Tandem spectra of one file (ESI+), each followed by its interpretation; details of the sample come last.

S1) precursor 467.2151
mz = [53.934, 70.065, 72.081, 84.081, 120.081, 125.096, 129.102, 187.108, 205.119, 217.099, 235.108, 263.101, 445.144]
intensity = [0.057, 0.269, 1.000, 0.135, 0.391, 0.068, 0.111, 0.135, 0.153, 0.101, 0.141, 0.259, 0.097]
ion = ["", "C4H8N+", "C4H10N+", "C5H10N+", "C8H10N+", "C8H13O+", "C6H13N2O+", "C8H15N2O3+", "C8H17N2O4+", "", "C12H15N2O3+", "", ""]
Assignment: C21H31N4O8+; most likely C21H30N4O8 as [M+H]+. No structure assigned. Class: Polypeptides. tR 126 s.
Ranked candidates for C21H30N4O8 [M+H]+: CC(C)C(NC(=O)C(CC(=O)O)NC(=O)C(N)Cc1ccccc1)C(=O)NC(CO)C(=O)O (in silico) (0.15); CC(C)C(NC(=O)C(Cc1ccccc1)NC(=O)C(N)CC(=O)O)C(=O)NC(CO)C(=O)O (in silico) (0.05); other (0.80)

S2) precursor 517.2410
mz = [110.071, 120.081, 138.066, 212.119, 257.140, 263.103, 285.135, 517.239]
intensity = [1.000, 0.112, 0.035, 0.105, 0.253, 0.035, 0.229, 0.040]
ion = ["C5H8N3+", "C8H10N+", "", "C13H14N3+", "C14H17N4O+", "", "C15H17N4O2+", "C24H33N6O7+ (precursor)"]
Assignment: C24H33N6O7+; most likely C24H32N6O7 as [M+H]+. No structure assigned. Class: Polypeptides. tR 136 s.
Ranked candidates for C24H32N6O7 [M+H]+: CC(C)C(NC(=O)C(Cc1ccccc1)NC(=O)C(N)Cc1cnc[nH]1)C(=O)NC(CC(=O)O)C(=O)O (in silico) (0.10); CC(C)C(NC(=O)C(CC(=O)O)NC(=O)C(Cc1ccccc1)NC(=O)C(N)Cc1cnc[nH]1)C(=O)O (in silico) (0.08); other (0.82)

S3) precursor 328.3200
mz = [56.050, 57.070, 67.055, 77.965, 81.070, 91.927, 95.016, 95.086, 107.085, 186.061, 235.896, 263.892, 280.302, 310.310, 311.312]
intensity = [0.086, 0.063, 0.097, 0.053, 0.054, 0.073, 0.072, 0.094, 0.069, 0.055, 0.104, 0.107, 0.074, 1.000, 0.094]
ion = ["C3H6N+", "C4H9+", "C5H7+", "", "C6H9+", "", "", "C7H11+", "C8H11+", "", "", "", "", "C20H40NO+ (loss of H2O)", ""]
Assignment: C20H42NO2+; most likely C20H41NO2 as [M+H]+. No structure assigned. tR 382 s.

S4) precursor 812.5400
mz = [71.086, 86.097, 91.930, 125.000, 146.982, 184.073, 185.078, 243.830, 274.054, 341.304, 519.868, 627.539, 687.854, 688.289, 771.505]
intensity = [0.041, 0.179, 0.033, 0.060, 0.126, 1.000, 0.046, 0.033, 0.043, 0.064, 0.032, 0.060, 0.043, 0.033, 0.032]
ion = ["C5H11+", "C5H12N+", "", "C2H6O4P+", "", "C5H15NO4P+", "", "", "", "C21H41O3+", "", "", "", "", ""]
Assignment: Composition C44H79NO10P+; not identified further. Class: Glycerophospholipids. tR 495 s.

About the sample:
Organism or sample type: Mus musculus
MS platform: Q Exactive
This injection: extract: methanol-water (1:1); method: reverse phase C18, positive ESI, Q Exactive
Project: ABX 3D Mouse Plates 1-16
Repository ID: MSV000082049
